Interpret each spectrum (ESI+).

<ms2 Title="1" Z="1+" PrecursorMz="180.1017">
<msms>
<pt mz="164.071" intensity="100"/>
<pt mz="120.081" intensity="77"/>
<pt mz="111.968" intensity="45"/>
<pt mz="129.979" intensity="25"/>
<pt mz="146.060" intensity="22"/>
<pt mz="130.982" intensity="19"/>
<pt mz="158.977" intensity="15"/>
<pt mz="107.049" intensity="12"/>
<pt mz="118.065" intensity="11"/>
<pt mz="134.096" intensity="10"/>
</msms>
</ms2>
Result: C10H14NO2+; most likely C10H13NO2 as [M+H]+. No structure assigned. Elutes at 28 s.
Peak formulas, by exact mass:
  164.071: C9H10NO2+
  146.060: C9H8NO+
  134.096: C9H12N+
  120.081: C8H10N+
  118.065: C8H8N+
  107.049: C7H7O+

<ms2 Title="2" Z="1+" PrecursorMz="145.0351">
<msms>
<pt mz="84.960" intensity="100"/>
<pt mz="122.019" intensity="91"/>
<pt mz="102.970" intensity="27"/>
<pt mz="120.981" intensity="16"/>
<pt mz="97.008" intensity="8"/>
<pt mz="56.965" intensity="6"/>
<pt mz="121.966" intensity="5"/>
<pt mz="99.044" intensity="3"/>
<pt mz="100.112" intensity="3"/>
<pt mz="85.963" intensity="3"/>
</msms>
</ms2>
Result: Not annotated. Elutes at 37 s.

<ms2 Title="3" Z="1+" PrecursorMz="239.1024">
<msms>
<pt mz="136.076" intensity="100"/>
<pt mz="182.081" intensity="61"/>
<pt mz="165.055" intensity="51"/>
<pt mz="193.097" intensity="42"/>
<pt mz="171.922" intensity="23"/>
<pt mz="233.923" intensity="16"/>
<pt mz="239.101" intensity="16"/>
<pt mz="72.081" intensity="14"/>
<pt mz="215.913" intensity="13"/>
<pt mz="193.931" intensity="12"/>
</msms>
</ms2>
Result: C11H14N2O4, [M+H]+: Gly-Tyr or an isomer (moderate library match). NCC(=O)NC(Cc1ccc(O)cc1)C(=O)O. Class: Organic acids and derivatives / Carboxylic acids and derivatives. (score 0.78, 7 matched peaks). Elutes at 26 s.
Peak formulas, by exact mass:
  239.101: precursor
  193.097: C10H13N2O2+
  182.081: C9H12NO3+
  165.055: C9H9O3+
  136.076: C8H10NO+

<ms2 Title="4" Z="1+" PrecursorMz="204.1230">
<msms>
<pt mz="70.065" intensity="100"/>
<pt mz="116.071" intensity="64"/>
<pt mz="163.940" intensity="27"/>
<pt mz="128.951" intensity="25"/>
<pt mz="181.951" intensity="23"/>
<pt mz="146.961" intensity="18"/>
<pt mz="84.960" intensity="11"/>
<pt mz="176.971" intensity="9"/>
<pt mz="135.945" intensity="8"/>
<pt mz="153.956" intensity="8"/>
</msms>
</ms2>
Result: Composition C9H18NO4+; not identified further. Class: Carboxylic acids and derivatives. Elutes at 45 s.
Peak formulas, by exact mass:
  116.071: C5H10NO2+
  70.065: C4H8N+

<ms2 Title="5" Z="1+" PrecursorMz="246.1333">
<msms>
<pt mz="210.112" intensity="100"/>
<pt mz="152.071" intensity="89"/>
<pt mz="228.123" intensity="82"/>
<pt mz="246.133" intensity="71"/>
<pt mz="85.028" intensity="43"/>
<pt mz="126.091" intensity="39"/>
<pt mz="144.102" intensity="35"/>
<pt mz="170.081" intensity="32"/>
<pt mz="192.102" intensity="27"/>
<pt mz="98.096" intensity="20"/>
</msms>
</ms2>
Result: acylcarnitine; CAR 4:1;O; C11H19NO5; [M+H]+. Elutes at 49 s.
Peak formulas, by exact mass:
  246.133: precursor
  228.123: C11H18NO4+
  210.112: C11H16NO3+
  192.102: C11H14NO2+
  170.081: C8H12NO3+
  152.071: C8H10NO2+
  144.102: C7H14NO2+
  126.091: C7H12NO+
  98.096: C6H12N+
  85.028: C4H5O2+

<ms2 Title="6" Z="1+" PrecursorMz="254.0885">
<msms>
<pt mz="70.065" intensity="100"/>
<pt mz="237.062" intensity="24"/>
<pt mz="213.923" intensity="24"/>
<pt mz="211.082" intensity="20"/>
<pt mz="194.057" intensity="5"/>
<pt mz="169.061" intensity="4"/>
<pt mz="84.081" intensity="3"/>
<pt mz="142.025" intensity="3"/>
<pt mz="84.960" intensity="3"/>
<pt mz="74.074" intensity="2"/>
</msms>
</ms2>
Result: C9H12N5O4+; most likely C9H11N5O4 as [M+H]+. No structure assigned. Elutes at 31 s.
Peak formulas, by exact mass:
  237.062: C9H9N4O4+
  211.082: C8H11N4O3+
  194.057: C8H8N3O3+
  70.065: C4H8N+

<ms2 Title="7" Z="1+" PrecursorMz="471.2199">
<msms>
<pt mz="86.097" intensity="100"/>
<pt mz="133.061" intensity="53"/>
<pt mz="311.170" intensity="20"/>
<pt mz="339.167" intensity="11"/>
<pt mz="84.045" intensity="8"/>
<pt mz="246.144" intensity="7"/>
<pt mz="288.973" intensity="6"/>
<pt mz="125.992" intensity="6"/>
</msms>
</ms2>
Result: C19H31N6O8+; most likely C19H30N6O8 as [M+H]+. No structure assigned. Elutes at 46 s.
Chance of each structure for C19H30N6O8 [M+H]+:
  0.20 CC(C)CC(NC(=O)C(CC(N)=O)NC(=O)C1CCC(=O)N1)C(=O)NC(CC(N)=O)C(=O)O (in silico)
  0.80 other
Peak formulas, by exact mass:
  339.167: C15H23N4O5+
  246.144: C10H20N3O4+
  133.061: C4H9N2O3+
  86.097: C5H12N+
  84.045: C4H6NO+

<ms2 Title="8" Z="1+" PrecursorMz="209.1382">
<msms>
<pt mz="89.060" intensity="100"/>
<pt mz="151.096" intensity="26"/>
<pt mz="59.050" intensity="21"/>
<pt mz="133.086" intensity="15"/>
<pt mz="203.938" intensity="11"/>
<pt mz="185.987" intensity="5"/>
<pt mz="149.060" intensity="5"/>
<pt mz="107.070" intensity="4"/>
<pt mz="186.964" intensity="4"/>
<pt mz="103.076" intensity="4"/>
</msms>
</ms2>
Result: C9H21O5+; most likely C9H20O5 as [M+H]+. No structure assigned. Class: Organooxygen compounds. Elutes at 46 s.
Chance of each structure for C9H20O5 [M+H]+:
  0.11 COCCOCCOCCOCCO
  0.07 2-[2-[2-(2-hydroxyethoxy)ethoxy]ethoxy]propan-1-ol, CC(CO)OCCOCCOCCO (in silico)
  0.04 3-[2-[2-(2-hydroxyethoxy)ethoxy]ethoxy]propan-1-ol, OCCCOCCOCCOCCO (in silico)
  0.78 other
Peak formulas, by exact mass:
  151.096: C6H15O4+
  133.086: C6H13O3+
  107.070: C4H11O3+
  89.060: C4H9O2+
  59.050: C3H7O+

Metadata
Species: Homo sapiens
Mass spectrometer: Q Exactive
Extract: 80% methanol
Time: 10:00 h
Material: saliva
Study: SEED - Saliva Dataset
Keywords: saliva, human, SEED
MassIVE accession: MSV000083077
